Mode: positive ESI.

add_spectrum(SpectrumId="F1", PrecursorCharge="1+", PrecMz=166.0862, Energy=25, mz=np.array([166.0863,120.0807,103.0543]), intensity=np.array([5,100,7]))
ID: Phenylalanine, C9H11NO2, [M+H]+, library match (level 2). SMILES NC(Cc1ccccc1)C(=O)O Stereochemistry is not determined. Class: Organic acids and derivatives / Carboxylic acids and derivatives. Elutes at 426 s.

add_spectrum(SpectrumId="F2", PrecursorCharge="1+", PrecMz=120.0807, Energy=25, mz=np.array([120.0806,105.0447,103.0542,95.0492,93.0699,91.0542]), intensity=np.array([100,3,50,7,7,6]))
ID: The ion is C8H10N+. May be an in-source fragment. (p = 1.00) Co-elutes with F1, which gives this ion as a fragment: possibly formed in the source. Elutes at 427 s.

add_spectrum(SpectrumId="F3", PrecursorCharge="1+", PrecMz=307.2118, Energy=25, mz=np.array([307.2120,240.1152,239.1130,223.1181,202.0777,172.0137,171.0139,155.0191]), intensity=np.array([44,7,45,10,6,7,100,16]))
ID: Unknown. Elutes at 448 s.

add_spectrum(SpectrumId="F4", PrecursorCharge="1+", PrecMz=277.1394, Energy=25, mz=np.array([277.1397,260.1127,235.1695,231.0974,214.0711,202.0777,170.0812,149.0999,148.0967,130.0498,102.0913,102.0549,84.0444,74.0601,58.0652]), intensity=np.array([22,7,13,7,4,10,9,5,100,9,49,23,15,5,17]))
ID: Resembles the [M+H]+ spectrum of gamma-Glutamylleucine (CC(C)CC(N=C(O)CCC(N)C(=O)O)C(=O)O, m/z 261.1445); the precursor differs by +O. Likely C11H20N2O6, observed as [M+H]+. The formula is firmer than the structure. Elutes at 464 s.

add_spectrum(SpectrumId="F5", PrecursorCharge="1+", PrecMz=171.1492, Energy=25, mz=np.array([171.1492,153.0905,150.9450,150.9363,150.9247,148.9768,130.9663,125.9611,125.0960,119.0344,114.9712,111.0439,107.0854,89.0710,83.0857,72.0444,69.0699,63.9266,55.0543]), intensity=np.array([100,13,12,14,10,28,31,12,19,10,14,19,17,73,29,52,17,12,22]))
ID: The ion is C9H19N2O+. (p = 0.93). Elutes at 475 s.

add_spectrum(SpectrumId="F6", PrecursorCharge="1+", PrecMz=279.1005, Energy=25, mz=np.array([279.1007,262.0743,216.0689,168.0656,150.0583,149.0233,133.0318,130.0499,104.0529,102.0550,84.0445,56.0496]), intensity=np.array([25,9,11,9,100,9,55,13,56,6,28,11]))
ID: [M+H]+ of gamma-Glutamylmethionine (C10H18N2O5S); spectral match. CSCCC(NC(=O)CCC(N)C(=O)O)C(=O)O Isomers are not excluded. Belongs to Carboxylic acids and derivatives. Elutes at 475 s.

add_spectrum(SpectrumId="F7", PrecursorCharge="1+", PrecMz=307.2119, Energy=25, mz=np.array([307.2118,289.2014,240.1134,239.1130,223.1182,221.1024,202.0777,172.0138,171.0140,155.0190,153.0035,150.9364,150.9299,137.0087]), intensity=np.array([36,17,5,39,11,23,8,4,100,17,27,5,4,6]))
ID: Unassigned. Elutes at 514 s.

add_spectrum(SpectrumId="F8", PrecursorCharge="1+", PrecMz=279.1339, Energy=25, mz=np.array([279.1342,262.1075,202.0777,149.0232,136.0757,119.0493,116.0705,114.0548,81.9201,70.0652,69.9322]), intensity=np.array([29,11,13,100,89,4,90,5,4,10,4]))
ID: Likely formula C14H18N2O4 ([M+H]+, ion C14H19N2O4+). Likely class: Carboxylic acids and derivatives. (p = 0.97). Elutes at 545 s.
Chance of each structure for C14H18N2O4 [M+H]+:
tyrosyl-proline, NC(Cc1ccc(O)cc1)C(=O)N1CCCC1C(=O)O (0.30)
other (0.70)

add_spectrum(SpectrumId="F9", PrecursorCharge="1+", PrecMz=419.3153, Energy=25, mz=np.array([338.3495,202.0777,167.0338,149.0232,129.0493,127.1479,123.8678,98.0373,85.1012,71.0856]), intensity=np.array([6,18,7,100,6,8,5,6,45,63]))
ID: The ion is C26H43O4+. Likely class: Benzene and substituted derivatives. (p = 1.00). Elutes at 548 s.

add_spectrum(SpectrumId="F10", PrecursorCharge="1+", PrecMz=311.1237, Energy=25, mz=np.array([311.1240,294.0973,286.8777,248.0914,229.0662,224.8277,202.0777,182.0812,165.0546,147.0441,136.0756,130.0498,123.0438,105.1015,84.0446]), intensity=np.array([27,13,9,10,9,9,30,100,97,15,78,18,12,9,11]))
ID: Level 2: Glutamyltyrosine | C14H18N2O6 | [M+H]+ | NC(CCC(O)=NC(Cc1ccc(O)cc1)C(=O)O)C(=O)O A positional isomer or stereoisomer could give the same spectrum. (Organic acids and derivatives > Carboxylic acids and derivatives). Elutes at 557 s.

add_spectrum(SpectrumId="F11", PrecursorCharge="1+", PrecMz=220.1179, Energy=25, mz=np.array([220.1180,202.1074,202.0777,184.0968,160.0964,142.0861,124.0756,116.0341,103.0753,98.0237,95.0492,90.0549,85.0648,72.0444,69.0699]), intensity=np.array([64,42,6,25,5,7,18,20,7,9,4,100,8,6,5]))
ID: [M+H]+, C9H17NO5, CC(C)(CO)C(O)C(=O)NCCC(=O)O, pantothenic acid [level 2]. Compound class: Organic oxygen compounds > Organooxygen compounds. Elutes at 588 s.

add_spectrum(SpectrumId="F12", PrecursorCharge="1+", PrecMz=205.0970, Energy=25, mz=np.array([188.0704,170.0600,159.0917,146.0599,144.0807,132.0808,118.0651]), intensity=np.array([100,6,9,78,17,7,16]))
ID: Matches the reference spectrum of Tryptophan. Formula C11H12N2O2, ion [M+H]+, structure NC(Cc1c[nH]c2ccccc12)C(=O)O. Could also be O=C(O)CNCc1c[nH]c2ccccc12. (Organoheterocyclic compounds > Indoles and derivatives). Elutes at 595 s.

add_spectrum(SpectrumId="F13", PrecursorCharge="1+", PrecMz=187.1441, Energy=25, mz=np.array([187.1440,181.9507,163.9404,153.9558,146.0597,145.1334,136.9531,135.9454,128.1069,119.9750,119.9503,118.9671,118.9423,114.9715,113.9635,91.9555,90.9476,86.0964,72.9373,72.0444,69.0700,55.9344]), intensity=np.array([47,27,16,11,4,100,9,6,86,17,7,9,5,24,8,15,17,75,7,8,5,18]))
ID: C9H18N2O2, seen as [M+H]+; assigned to N-(5-acetamidopentyl)acetamide, CC(=O)NCCCCCNC(C)=O. Likely class: Carboxylic acids and derivatives. (p = 0.91). Elutes at 613 s.
Chance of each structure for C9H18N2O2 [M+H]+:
N-(5-acetamidopentyl)acetamide, CC(=O)NCCCCCNC(C)=O (0.91)
other (0.09)

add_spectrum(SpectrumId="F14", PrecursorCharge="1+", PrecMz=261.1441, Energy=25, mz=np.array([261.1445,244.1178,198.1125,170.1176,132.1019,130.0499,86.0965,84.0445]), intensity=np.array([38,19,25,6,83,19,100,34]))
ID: C11H20N2O5, seen as [M+H]+. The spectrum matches gamma-Glutamylleucine, CC(C)CC(N=C(O)CCC(N)C(=O)O)C(=O)O (MSI level 2). A positional isomer or stereoisomer could give the same spectrum. (Organic acids and derivatives > Carboxylic acids and derivatives). Elutes at 629 s.

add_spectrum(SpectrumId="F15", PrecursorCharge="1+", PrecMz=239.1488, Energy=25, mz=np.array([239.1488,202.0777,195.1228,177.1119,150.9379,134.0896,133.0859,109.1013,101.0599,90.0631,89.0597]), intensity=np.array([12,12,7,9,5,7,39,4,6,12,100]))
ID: The ion is C10H23O6+. May be an in-source fragment. (p = 0.92). Elutes at 638 s.

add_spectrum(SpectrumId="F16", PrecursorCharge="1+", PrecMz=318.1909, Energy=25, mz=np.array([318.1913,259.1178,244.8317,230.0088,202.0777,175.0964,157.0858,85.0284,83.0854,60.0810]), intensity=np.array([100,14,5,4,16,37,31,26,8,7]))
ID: [M+H]+ of CAR 8:1;O2, C15H27NO6 (rule-based lipid annotation). Only the carbons, unsaturation and extra oxygens of the chain are known. Elutes at 640 s.

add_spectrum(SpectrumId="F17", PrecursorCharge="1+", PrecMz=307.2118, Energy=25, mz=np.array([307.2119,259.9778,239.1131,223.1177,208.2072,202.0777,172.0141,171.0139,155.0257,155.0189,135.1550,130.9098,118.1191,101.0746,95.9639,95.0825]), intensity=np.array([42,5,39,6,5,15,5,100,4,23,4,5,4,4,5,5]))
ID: Not annotated. Elutes at 650 s.

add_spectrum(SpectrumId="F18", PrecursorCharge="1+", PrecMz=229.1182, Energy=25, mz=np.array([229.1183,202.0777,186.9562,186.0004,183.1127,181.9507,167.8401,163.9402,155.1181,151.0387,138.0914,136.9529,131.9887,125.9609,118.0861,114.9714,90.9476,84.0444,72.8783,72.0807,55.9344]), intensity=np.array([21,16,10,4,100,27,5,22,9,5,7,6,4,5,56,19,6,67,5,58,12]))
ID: The ion is C10H17N2O4+. Likely class: Carboxylic acids and derivatives. (p = 1.00). Elutes at 652 s.
Chance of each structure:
H-glu-val-oh, CC(C)C(NC(=O)C(N)CCC(=O)O)C(=O)O as [M+H-H2O]+ (0.18)
Pyroglutamylvaline, CC(C)C(NC(=O)C1CCC(=O)N1)C(=O)O as [M+H]+ (0.15)
other (0.67)

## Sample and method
Species: Homo sapiens
Mass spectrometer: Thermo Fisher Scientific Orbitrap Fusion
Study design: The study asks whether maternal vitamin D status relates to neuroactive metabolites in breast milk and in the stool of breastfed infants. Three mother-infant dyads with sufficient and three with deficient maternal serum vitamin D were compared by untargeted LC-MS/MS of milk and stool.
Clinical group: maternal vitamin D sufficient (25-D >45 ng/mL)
Material: infant stool
Extract: methanol
Sample metadata: sample source: Infant Stool MS Ionization; chromatography: Reversed phase; Phenomenex Luna C18 (100 mm x 1 mm, 3-micron, 100 angstrom Pore)
Data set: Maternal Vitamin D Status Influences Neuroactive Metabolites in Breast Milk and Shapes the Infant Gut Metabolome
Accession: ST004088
